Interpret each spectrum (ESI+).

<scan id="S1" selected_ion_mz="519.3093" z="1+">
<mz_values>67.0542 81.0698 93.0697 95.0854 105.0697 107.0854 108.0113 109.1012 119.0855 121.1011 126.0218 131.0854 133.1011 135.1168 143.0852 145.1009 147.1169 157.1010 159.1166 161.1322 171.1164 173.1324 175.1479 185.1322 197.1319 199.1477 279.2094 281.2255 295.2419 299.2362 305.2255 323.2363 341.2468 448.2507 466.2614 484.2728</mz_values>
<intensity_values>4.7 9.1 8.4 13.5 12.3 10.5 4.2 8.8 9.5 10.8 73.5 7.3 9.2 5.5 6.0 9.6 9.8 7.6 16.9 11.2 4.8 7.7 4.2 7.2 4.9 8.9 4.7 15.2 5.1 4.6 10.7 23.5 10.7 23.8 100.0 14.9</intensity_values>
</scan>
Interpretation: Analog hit: a known compound | CC(CCC(=O)O)C1CCC2C3C(O)CC4CC(NCCS(=O)(=O)O)CCC4(C)C3CCC12C | [M+NH4]+ | delta +1.9793 | +O -CH2. Likely C25H43NO7S, observed as [M+NH4]+. Treat the relationship as a lead only. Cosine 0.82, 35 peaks. It comes off at 4.7 min.
Assigned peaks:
  81.0698 C6H9+
  93.0697 C7H9+
  95.0854 C7H11+
  105.0697 C8H9+
  107.0854 C8H11+
  108.0113 C2H6NO2S+
  109.1012 C8H13+
  119.0855 C9H11+
  121.1011 C9H13+
  126.0218 C2H8NO3S+
  131.0854 C10H11+
  133.1011 C10H13+
  135.1168 C10H15+
  143.0852 C11H11+
  145.1009 C11H13+
  147.1169 C11H15+
  159.1166 C12H15+
  161.1322 C12H17+
  171.1164 C13H15+
  173.1324 C13H17+
  175.1479 C13H19+
  185.1322 C14H17+
  199.1477 C15H19+
  341.2468 C23H33O2+ (C2H14N2O5S lost)
  448.2507 C25H38NO4S+ (H9NO3 lost)
  466.2614 C25H40NO5S+ (2 H2O + NH3 lost)
  484.2728 C25H42NO6S+ (H2O + NH3 lost)

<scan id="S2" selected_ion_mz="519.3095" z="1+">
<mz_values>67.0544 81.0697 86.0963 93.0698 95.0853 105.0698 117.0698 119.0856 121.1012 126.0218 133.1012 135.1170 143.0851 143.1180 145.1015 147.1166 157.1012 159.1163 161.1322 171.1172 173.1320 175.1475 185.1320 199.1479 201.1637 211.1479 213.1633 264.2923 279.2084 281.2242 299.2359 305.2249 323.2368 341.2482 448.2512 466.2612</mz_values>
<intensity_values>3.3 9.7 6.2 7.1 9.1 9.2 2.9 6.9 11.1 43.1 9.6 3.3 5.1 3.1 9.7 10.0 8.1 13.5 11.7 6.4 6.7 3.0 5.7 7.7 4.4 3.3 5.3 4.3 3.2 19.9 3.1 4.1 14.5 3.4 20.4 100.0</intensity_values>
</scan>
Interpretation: Ion C25H47N2O7S+, likely [M+NH4]+ of C25H43NO7S; structure open. It comes off at 4.6 min.
Assigned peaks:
  81.0697 C6H9+
  86.0963 C5H12N+
  93.0698 C7H9+
  95.0853 C7H11+
  105.0698 C8H9+
  119.0856 C9H11+
  121.1012 C9H13+
  126.0218 C2H8NO3S+
  133.1012 C10H13+
  143.0851 C11H11+
  145.1015 C11H13+
  147.1166 C11H15+
  157.1012 C12H13+
  159.1163 C12H15+
  161.1322 C12H17+
  171.1172 C13H15+
  173.1320 C13H17+
  185.1320 C14H17+
  199.1479 C15H19+
  201.1637 C15H21+
  213.1633 C16H21+
  448.2512 C25H38NO4S+ (H9NO3 lost)
  466.2612 C25H40NO5S+ (2 H2O + NH3 lost)
Possible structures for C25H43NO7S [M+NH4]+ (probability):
  CC(CC(=O)NCCS(=O)(=O)O)C1CCC2C3C(O)CC4CC(O)CCC4(C)C3CC(O)C12C, p=0.16
  CC(CC(=O)NCCS(=O)(=O)O)C1CCC2C3C(O)C(O)C4CC(O)CCC4(C)C3CCC12C (in silico), p=0.12
  CC12CCC(O)CC1CC(O)C1C2CC(O)C2(C)C(CCCC(=O)NCCS(=O)(=O)O)CCC12, p=0.04
  something else, p=0.68

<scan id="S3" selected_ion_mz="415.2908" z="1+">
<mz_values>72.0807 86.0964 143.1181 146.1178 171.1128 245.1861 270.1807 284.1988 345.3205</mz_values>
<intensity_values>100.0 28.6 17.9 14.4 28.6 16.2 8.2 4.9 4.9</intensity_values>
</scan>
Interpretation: Ion C20H39N4O5+, likely [M+H]+ of C20H38N4O5; structure open. It comes off at 4.6 min.
Assigned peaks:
  72.0807 C4H10N+
  86.0964 C5H12N+
  143.1181 C7H15N2O+
  146.1178 C7H16NO2+
  171.1128 C8H15N2O2+
  245.1861 C12H25N2O3+ (C8H14N2O2 lost)
  270.1807 C13H24N3O3+ (C7H15NO2 lost)
Possible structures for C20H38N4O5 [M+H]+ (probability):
  COC(=O)C(CC(C)C)NC(=O)C(NC(=O)C(C)NC(=O)C(N)C(C)C)C(C)C (in silico), p=0.08
  COC(=O)C(CC(C)C)NC(=O)C(NC(=O)C(NC(=O)C(C)N)C(C)C)C(C)C (in silico), p=0.03
  CCC(C)C(NC(=O)CN)C(=O)NC(C(=O)NC(C(=O)OC)C(C)CC)C(C)C (in silico), p=0.03
  something else, p=0.86

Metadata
Sample origin: Mus musculus
Mass spectrometer: Q Exactive
Preparation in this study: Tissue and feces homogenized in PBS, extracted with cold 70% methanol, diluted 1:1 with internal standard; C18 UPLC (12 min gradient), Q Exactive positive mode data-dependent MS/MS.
Run details: extract: 70% methanol; genotype: Baat knockout; material: duodenum
Title: BAAT knockout mouse metabolome
